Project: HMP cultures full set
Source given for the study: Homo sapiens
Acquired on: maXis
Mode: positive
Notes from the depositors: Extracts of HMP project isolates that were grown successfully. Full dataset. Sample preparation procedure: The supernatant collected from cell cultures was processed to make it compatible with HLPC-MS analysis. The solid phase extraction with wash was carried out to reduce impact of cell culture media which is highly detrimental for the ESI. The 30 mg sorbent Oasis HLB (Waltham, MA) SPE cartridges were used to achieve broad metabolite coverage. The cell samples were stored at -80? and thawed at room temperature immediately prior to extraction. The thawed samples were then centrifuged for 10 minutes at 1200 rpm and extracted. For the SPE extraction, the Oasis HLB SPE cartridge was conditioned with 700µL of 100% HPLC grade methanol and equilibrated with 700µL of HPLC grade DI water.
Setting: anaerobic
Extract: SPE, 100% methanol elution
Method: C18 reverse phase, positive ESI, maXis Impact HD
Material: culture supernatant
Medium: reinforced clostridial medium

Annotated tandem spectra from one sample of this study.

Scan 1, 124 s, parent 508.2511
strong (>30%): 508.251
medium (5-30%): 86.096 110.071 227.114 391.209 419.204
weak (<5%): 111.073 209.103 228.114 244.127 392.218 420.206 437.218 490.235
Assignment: C22H34N7O7+; most likely C22H33N7O7 as [M+H]+. No structure assigned.
Possible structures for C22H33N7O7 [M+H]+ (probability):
  CCC(C)C(NC(=O)CNC(=O)C1CCC(=O)N1)C(=O)NC(Cc1cnc[nH]1)C(=O)NC(C)C(=O)O (in silico), p=0.21
  not listed, p=0.79
Assigned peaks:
  m/z 86.096 C5H12N+
  m/z 110.071 C5H8N3+
  m/z 391.209 C18H27N6O4+
  m/z 419.204 C19H27N6O5+
  m/z 508.251 precursor

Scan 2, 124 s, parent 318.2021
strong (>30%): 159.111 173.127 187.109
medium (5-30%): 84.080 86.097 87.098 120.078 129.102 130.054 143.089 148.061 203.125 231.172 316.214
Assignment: C14H28N3O5+; most likely C14H27N3O5 as [M+H]+. No structure assigned.
Possible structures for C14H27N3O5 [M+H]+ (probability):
  Ser-Val-Ile, CCC(C)C(NC(=O)C(NC(=O)C(N)CO)C(C)C)C(=O)O, p=0.15
  Ser-Val-Leu, CC(C)CC(NC(=O)C(NC(=O)C(N)CO)C(C)C)C(=O)O, p=0.09
  Ser-Leu-Val, CC(C)CC(NC(=O)C(N)CO)C(=O)NC(C(=O)O)C(C)C, p=0.08
  not listed, p=0.68
Assigned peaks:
  m/z 84.080 C5H10N+
  m/z 86.097 C5H12N+
  m/z 129.102 C6H13N2O+
  m/z 159.111 C7H15N2O2+
  m/z 173.127 C8H17N2O2+
  m/z 187.109 C11H13N3+•

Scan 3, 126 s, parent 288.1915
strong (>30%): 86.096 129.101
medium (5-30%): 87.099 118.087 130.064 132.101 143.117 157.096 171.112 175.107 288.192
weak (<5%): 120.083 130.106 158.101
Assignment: C13H26N3O4+; most likely C13H25N3O4 as [M+H]+. No structure assigned.
Possible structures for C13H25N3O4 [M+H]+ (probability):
  Gly-Val-Leu, CC(C)CC(NC(=O)C(NC(=O)CN)C(C)C)C(=O)O, p=0.10
  Gly-Leu-Val, CC(C)CC(NC(=O)CN)C(=O)NC(C(=O)O)C(C)C, p=0.08
  Leu-Gly-Val, CC(C)CC(N)C(=O)NCC(=O)NC(C(=O)O)C(C)C, p=0.07
  Gly-Ile-Val, CCC(C)C(NC(=O)CN)C(=O)NC(C(=O)O)C(C)C, p=0.06
  Gly-Val-Ile, CCC(C)C(NC(=O)C(NC(=O)CN)C(C)C)C(=O)O, p=0.05
  not listed, p=0.64
Assigned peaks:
  m/z 86.096 C5H12N+
  m/z 118.087 C5H12NO2+
  m/z 129.101 C6H13N2O+
  m/z 130.064 C9H8N+
  m/z 132.101 C6H14NO2+
  m/z 143.117 C7H15N2O+
  m/z 157.096 C7H13N2O2+
  m/z 171.112 C8H15N2O2+
  m/z 175.107 C7H15N2O3+
  m/z 288.192 precursor

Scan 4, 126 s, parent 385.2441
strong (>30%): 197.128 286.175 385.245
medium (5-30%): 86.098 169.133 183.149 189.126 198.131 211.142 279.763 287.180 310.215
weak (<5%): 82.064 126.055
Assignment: C18H33N4O5+; most likely C18H32N4O5 as [M+H]+. No structure assigned. Class: Polypeptides.
Possible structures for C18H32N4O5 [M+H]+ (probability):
  CC(C)CC(NC(=O)C1CCCN1C(=O)C(N)C(C)C)C(=O)NCC(=O)O (in silico), p=0.15
  CCC(C)C(NC(=O)C1CCCN1C(=O)C(N)C(C)C)C(=O)NCC(=O)O (in silico), p=0.04
  not listed, p=0.81
Assigned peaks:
  m/z 82.064 C5H8N+
  m/z 126.055 C6H8NO2+
  m/z 169.133 C9H17N2O+
  m/z 183.149 C10H19N2O+
  m/z 189.126 C13H17O+
  m/z 197.128 C10H17N2O2+
  m/z 211.142 C11H19N2O2+
  m/z 286.175 C13H24N3O4+
  m/z 385.245 precursor

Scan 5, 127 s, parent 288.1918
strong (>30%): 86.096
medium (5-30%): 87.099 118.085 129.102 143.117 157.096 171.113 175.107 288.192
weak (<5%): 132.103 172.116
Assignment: C13H26N3O4+; most likely C13H25N3O4 as [M+H]+. No structure assigned.
Possible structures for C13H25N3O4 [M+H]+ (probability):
  Gly-Val-Leu, CC(C)CC(NC(=O)C(NC(=O)CN)C(C)C)C(=O)O, p=0.10
  Gly-Leu-Val, CC(C)CC(NC(=O)CN)C(=O)NC(C(=O)O)C(C)C, p=0.08
  Leu-Gly-Val, CC(C)CC(N)C(=O)NCC(=O)NC(C(=O)O)C(C)C, p=0.07
  Gly-Ile-Val, CCC(C)C(NC(=O)CN)C(=O)NC(C(=O)O)C(C)C, p=0.06
  Gly-Val-Ile, CCC(C)C(NC(=O)C(NC(=O)CN)C(C)C)C(=O)O, p=0.05
  not listed, p=0.64
Assigned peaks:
  m/z 86.096 C5H12N+
  m/z 118.085 C5H12NO2+
  m/z 129.102 C6H13N2O+
  m/z 143.117 C7H15N2O+
  m/z 157.096 C7H13N2O2+
  m/z 171.113 C8H15N2O2+
  m/z 175.107 C7H15N2O3+
  m/z 288.192 precursor

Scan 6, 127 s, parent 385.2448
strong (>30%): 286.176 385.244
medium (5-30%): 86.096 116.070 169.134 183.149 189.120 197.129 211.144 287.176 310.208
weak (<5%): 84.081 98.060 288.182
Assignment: C18H33N4O5+; most likely C18H32N4O5 as [M+H]+. No structure assigned.
Possible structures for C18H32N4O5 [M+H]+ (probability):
  CC(C)CC(NC(=O)C1CCCN1C(=O)C(N)C(C)C)C(=O)NCC(=O)O (in silico), p=0.15
  CCC(C)C(NC(=O)C1CCCN1C(=O)C(N)C(C)C)C(=O)NCC(=O)O (in silico), p=0.04
  not listed, p=0.81
Assigned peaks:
  m/z 84.081 C5H10N+
  m/z 86.096 C5H12N+
  m/z 98.060 C5H8NO+
  m/z 116.070 C5H10NO2+
  m/z 169.134 C9H17N2O+
  m/z 183.149 C10H19N2O+
  m/z 197.129 C10H17N2O2+
  m/z 211.144 C11H19N2O2+
  m/z 286.176 C13H24N3O4+
  m/z 287.176 C17H23N2O2+
  m/z 385.244 precursor

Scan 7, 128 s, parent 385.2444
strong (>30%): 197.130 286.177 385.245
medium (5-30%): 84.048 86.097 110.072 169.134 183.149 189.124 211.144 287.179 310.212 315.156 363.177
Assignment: C18H33N4O5+; most likely C18H32N4O5 as [M+H]+. No structure assigned.
Possible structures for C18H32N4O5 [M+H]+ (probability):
  CC(C)CC(NC(=O)C1CCCN1C(=O)C(N)C(C)C)C(=O)NCC(=O)O (in silico), p=0.15
  CCC(C)C(NC(=O)C1CCCN1C(=O)C(N)C(C)C)C(=O)NCC(=O)O (in silico), p=0.04
  not listed, p=0.81
Assigned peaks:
  m/z 86.097 C5H12N+
  m/z 110.072 C5H8N3+
  m/z 169.134 C9H17N2O+
  m/z 183.149 C10H19N2O+
  m/z 189.124 C11H15N3+•
  m/z 197.130 C15H17+
  m/z 211.144 C11H19N2O2+
  m/z 310.212 C16H28N3O3+
  m/z 385.245 precursor

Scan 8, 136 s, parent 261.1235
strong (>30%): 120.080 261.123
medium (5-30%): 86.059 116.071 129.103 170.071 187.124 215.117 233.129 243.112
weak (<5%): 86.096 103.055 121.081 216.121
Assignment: The ion is C14H17N2O3+.
Assigned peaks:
  m/z 86.059 C4H8NO+
  m/z 86.096 C5H12N+
  m/z 103.055 C8H7+
  m/z 116.071 C5H10NO2+
  m/z 120.080 C8H10N+
  m/z 129.103 C6H13N2O+
  m/z 187.124 C12H15N2+
  m/z 215.117 C13H15N2O+
  m/z 233.129 C13H17N2O2+
  m/z 243.112 C14H15N2O2+
  m/z 261.123 precursor

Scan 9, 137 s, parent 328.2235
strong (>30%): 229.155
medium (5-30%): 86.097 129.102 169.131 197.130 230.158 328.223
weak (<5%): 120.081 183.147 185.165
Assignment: C16H30N3O4+; most likely C16H29N3O4 as [M+H]+. No structure assigned.
Possible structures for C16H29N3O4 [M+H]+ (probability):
  Diprotin B, CC(C)CC(NC(=O)C1CCCN1C(=O)C(N)C(C)C)C(=O)O, p=0.44
  CCC(C)C(NC(=O)C1CCCN1C(=O)C(N)C(C)C)C(=O)O, p=0.30
  not listed, p=0.26
Assigned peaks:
  m/z 86.097 C5H12N+
  m/z 129.102 C6H13N2O+
  m/z 229.155 C11H21N2O3+
  m/z 328.223 precursor

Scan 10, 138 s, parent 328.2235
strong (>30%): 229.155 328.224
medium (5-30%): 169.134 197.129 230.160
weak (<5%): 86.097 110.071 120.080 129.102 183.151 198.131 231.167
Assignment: C16H30N3O4+; most likely C16H29N3O4 as [M+H]+. No structure assigned.
Possible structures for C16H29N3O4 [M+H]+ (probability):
  Diprotin B, CC(C)CC(NC(=O)C1CCCN1C(=O)C(N)C(C)C)C(=O)O, p=0.50
  CCC(C)C(NC(=O)C1CCCN1C(=O)C(N)C(C)C)C(=O)O, p=0.31
  not listed, p=0.19
Assigned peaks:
  m/z 169.134 C9H17N2O+
  m/z 197.129 C10H17N2O2+
  m/z 229.155 C11H21N2O3+
  m/z 328.224 precursor

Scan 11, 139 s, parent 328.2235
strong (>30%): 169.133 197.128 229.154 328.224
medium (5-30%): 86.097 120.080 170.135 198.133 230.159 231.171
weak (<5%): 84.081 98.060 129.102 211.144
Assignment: C16H30N3O4+; most likely C16H29N3O4 as [M+H]+. No structure assigned.
Possible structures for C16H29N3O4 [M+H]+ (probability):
  Diprotin B, CC(C)CC(NC(=O)C1CCCN1C(=O)C(N)C(C)C)C(=O)O, p=0.44
  CCC(C)C(NC(=O)C1CCCN1C(=O)C(N)C(C)C)C(=O)O, p=0.30
  not listed, p=0.26
Assigned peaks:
  m/z 84.081 C5H10N+
  m/z 86.097 C5H12N+
  m/z 120.080 C8H10N+
  m/z 129.102 C6H13N2O+
  m/z 169.133 C9H17N2O+
  m/z 197.128 C10H17N2O2+
  m/z 211.144 C11H19N2O2+
  m/z 229.154 C11H21N2O3+
  m/z 231.171 C11H23N2O3+
  m/z 328.224 precursor

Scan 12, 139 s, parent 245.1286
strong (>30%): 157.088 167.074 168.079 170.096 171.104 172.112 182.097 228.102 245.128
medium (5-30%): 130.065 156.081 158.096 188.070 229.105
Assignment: The ion is C14H17N2O2+.
Assigned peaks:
  m/z 130.065 C9H8N+
  m/z 156.081 C11H10N+
  m/z 157.088 C11H11N+•
  m/z 158.096 C11H12N+
  m/z 167.074 C12H9N+•
  m/z 168.079 C12H10N+
  m/z 170.096 C12H12N+
  m/z 171.104 C12H13N+•
  m/z 172.112 C12H14N+
  m/z 182.097 C13H12N+
  m/z 188.070 C11H10NO2+
  m/z 228.102 C14H14NO2+
  m/z 245.128 precursor

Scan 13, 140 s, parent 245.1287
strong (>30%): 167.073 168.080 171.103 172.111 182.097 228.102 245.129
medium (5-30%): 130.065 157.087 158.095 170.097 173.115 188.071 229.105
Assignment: The ion is C14H17N2O2+.
Assigned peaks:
  m/z 130.065 C9H8N+
  m/z 157.087 C11H11N+•
  m/z 158.095 C11H12N+
  m/z 167.073 C12H9N+•
  m/z 168.080 C12H10N+
  m/z 170.097 C12H12N+
  m/z 171.103 C12H13N+•
  m/z 172.111 C12H14N+
  m/z 182.097 C13H12N+
  m/z 188.071 C11H10NO2+
  m/z 228.102 C14H14NO2+
  m/z 245.129 precursor

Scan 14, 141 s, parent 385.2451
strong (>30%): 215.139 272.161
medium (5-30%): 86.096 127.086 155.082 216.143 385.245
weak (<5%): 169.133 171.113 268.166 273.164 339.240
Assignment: C18H33N4O5+; most likely C18H32N4O5 as [M+H]+. No structure assigned.
Possible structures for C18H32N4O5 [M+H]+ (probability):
  CCC(C)C(N)C(=O)NCC(=O)N1CCCC1C(=O)NC(C(=O)O)C(C)C (in silico), p=0.11
  CC(C)CC(N)C(=O)NCC(=O)N1CCCC1C(=O)NC(C(=O)O)C(C)C (in silico), p=0.11
  not listed, p=0.78
Assigned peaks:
  m/z 86.096 C5H12N+
  m/z 127.086 C6H11N2O+
  m/z 155.082 C7H11N2O2+
  m/z 215.139 C10H19N2O3+
  m/z 268.166 C13H22N3O3+
  m/z 385.245 precursor

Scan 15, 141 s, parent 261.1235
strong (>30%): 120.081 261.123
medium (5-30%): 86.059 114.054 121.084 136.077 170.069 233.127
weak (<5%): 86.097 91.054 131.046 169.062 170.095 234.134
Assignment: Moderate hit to cyclo(Phe-4-Hyp), O=C1NC(Cc2ccccc2)C(=O)N2CC(O)CC12; C14H16N2O3 as [M+H]+. The formula is firmer than the structure.
Assigned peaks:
  m/z 114.054 C5H8NO2+
  m/z 120.081 C8H10N+
  m/z 170.069 C7H10N2O3+•
  m/z 233.127 C13H17N2O2+
  m/z 261.123 precursor

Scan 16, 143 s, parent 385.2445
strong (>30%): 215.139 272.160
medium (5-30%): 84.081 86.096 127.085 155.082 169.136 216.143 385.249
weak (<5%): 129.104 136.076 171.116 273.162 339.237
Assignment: C18H33N4O5+; most likely C18H32N4O5 as [M+H]+. No structure assigned.
Possible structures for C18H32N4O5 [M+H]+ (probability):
  CCC(C)C(N)C(=O)NCC(=O)N1CCCC1C(=O)NC(C(=O)O)C(C)C (in silico), p=0.11
  CC(C)CC(N)C(=O)NCC(=O)N1CCCC1C(=O)NC(C(=O)O)C(C)C (in silico), p=0.11
  not listed, p=0.78
Assigned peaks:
  m/z 84.081 C5H10N+
  m/z 86.096 C5H12N+
  m/z 127.085 C6H11N2O+
  m/z 136.076 C8H10NO+
  m/z 155.082 C7H11N2O2+
  m/z 171.116 C13H15+
  m/z 215.139 C10H19N2O3+
  m/z 272.160 C12H22N3O4+
  m/z 339.237 C17H31N4O3+

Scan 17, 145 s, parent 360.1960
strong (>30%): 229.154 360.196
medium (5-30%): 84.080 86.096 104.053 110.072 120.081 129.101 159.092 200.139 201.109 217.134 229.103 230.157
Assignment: C16H30N3O4S+; most likely C16H29N3O4S as [M+H]+. No structure assigned.
Possible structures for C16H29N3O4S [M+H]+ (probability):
  Met-Pro-Ile, CCC(C)C(NC(=O)C1CCCN1C(=O)C(N)CCSC)C(=O)O, p=0.10
  Met-Pro-Leu, CSCCC(N)C(=O)N1CCCC1C(=O)NC(CC(C)C)C(=O)O, p=0.05
  not listed, p=0.85
Assigned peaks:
  m/z 84.080 C5H10N+
  m/z 86.096 C5H12N+
  m/z 104.053 C4H10NS+
  m/z 110.072 C5H8N3+
  m/z 120.081 C8H10N+
  m/z 129.101 C6H13N2O+
  m/z 200.139 C9H18N3O2+
  m/z 217.134 C13H17N2O+
  m/z 229.103 C15H17S+
  m/z 229.154 C11H21N2O3+
  m/z 360.196 precursor

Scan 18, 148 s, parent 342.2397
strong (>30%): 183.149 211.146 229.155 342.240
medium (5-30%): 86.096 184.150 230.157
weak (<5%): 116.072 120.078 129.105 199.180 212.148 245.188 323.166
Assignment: diprotin A, CCC(C)C(N)C(=O)N1CCCC1C(=O)NC(C(=O)O)C(C)CC or a close isomer (C17H31N3O4, [M+H]+).
Possible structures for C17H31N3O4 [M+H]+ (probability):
  diprotin A, CCC(C)C(N)C(=O)N1CCCC1C(=O)NC(C(=O)O)C(C)CC, p=0.19
  Leu-Pro-Ile, CCC(C)C(NC(=O)C1CCCN1C(=O)C(N)CC(C)C)C(=O)O, p=0.07
  Ile-Pro-Leu, CCC(C)C(N)C(=O)N1CCCC1C(=O)NC(CC(C)C)C(=O)O, p=0.06
  Leu-Pro-Leu, CC(C)CC(N)C(=O)N1CCCC1C(=O)NC(CC(C)C)C(=O)O, p=0.05
  not listed, p=0.63
Assigned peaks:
  m/z 86.096 C5H12N+
  m/z 183.149 C10H19N2O+
  m/z 229.155 C11H21N2O3+
  m/z 342.240 precursor

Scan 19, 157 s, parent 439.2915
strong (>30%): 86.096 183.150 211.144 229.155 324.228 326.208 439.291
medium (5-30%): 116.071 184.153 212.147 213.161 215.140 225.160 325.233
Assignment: C22H39N4O5+; most likely C22H38N4O5 as [M+H]+. No structure assigned.
Possible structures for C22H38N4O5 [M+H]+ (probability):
  CC(C)CC(N)C(=O)N1CCCC1C(=O)NC(CC(C)C)C(=O)N1CCCC1C(=O)O (in silico), p=0.07
  CCC(C)C(N)C(=O)N1CCCC1C(=O)NC(CC(C)C)C(=O)N1CCCC1C(=O)O (in silico), p=0.04
  CCC(C)C(NC(=O)C1CCCN1C(=O)C(N)CC(C)C)C(=O)N1CCCC1C(=O)O (in silico), p=0.03
  not listed, p=0.86
Assigned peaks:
  m/z 86.096 C5H12N+
  m/z 116.071 C5H10NO2+
  m/z 183.150 C10H19N2O+
  m/z 211.144 C11H19N2O2+
  m/z 213.161 C11H21N2O2+
  m/z 215.140 C10H19N2O3+
  m/z 225.160 C12H21N2O2+
  m/z 229.155 C11H21N2O3+
  m/z 324.228 C17H30N3O3+
  m/z 439.291 precursor

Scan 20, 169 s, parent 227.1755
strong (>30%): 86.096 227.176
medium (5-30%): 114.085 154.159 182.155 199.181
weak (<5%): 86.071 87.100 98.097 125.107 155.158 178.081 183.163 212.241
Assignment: C12H23N2O2+; most likely C12H22N2O2 as [M+H]+. No structure assigned.
Possible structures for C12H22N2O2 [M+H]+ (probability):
  Cyclo(L-leucyl-leucyl), CC(C)CC1NC(=O)C(CC(C)C)NC1=O, p=0.51
  Cyclo-(Leu-Ile), CCC(C)C1N=C(O)C(CC(C)C)N=C1O, p=0.04
  not listed, p=0.45
Assigned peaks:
  m/z 86.096 C5H12N+
  m/z 98.097 C6H12N+
  m/z 154.159 C10H20N+
  m/z 182.155 C11H20NO+
  m/z 199.181 C11H23N2O+
  m/z 227.176 precursor

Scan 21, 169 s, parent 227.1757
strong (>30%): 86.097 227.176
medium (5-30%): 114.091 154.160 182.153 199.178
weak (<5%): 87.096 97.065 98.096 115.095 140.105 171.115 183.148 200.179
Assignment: C12H23N2O2+; most likely C12H22N2O2 as [M+H]+. No structure assigned.
Possible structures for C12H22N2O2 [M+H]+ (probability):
  Cyclo(L-leucyl-leucyl), CC(C)CC1NC(=O)C(CC(C)C)NC1=O, p=0.51
  Cyclo-(Leu-Ile), CCC(C)C1N=C(O)C(CC(C)C)N=C1O, p=0.04
  not listed, p=0.45
Assigned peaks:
  m/z 86.097 C5H12N+
  m/z 98.096 C6H12N+
  m/z 114.091 C6H12NO+
  m/z 154.160 C10H20N+
  m/z 182.153 C11H20NO+
  m/z 199.178 C11H23N2O+
  m/z 227.176 precursor

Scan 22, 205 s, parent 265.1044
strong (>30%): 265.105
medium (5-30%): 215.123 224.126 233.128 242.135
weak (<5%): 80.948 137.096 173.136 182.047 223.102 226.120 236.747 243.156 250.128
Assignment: Not annotated.

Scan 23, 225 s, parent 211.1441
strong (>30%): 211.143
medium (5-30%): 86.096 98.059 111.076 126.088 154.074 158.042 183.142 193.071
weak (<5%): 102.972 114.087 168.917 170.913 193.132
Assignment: C11H19N2O2+; most likely C11H18N2O2 as [M+H]+. No structure assigned.
Possible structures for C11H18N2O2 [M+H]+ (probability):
  Cyclo(proline-leucine), CC(C)CC1NC(=O)C2CCCN2C1=O, p=0.19
  not listed, p=0.81
Assigned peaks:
  m/z 86.096 C5H12N+
  m/z 98.059 C5H8NO+
  m/z 154.074 C7H10N2O2+•
  m/z 193.132 C11H17N2O+
  m/z 211.143 precursor

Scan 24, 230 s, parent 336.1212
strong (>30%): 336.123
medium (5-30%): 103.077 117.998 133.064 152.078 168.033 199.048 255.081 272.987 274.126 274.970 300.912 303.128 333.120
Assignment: Unassigned.

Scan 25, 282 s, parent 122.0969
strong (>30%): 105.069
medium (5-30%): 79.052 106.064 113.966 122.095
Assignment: The ion is C8H12N+.
Assigned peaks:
  m/z 105.069 C8H9+
  m/z 106.064 C7H8N+
  m/z 122.095 precursor

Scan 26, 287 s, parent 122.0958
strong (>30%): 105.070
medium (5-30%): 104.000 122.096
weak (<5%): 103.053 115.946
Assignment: The ion is C8H12N+.
Assigned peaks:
  m/z 105.070 C8H9+
  m/z 122.096 precursor

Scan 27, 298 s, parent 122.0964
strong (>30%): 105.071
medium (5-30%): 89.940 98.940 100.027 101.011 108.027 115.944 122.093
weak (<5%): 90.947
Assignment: The ion is C8H12N+.
Assigned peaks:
  m/z 105.071 C8H9+

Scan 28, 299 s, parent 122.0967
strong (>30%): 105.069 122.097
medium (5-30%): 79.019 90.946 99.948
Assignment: The ion is C8H12N+.
Assigned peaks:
  m/z 105.069 C8H9+
  m/z 122.097 precursor

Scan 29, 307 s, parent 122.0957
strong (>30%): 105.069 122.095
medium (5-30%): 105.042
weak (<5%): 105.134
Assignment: The ion is C8H12N+.
Assigned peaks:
  m/z 105.069 C8H9+
  m/z 122.095 precursor

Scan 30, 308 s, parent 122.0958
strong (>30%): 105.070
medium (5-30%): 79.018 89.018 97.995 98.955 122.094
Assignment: The ion is C8H12N+.
Assigned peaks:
  m/z 105.070 C8H9+

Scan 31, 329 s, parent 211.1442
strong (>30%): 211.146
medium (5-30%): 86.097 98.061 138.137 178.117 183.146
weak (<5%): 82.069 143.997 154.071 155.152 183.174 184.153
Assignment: Unassigned.

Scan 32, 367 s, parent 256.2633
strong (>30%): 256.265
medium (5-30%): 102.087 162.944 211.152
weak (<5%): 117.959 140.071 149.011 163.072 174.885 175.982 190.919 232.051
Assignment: Not annotated.

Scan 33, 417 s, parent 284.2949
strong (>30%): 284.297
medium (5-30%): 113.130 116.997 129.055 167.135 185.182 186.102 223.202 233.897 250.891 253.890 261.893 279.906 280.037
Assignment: Unassigned.
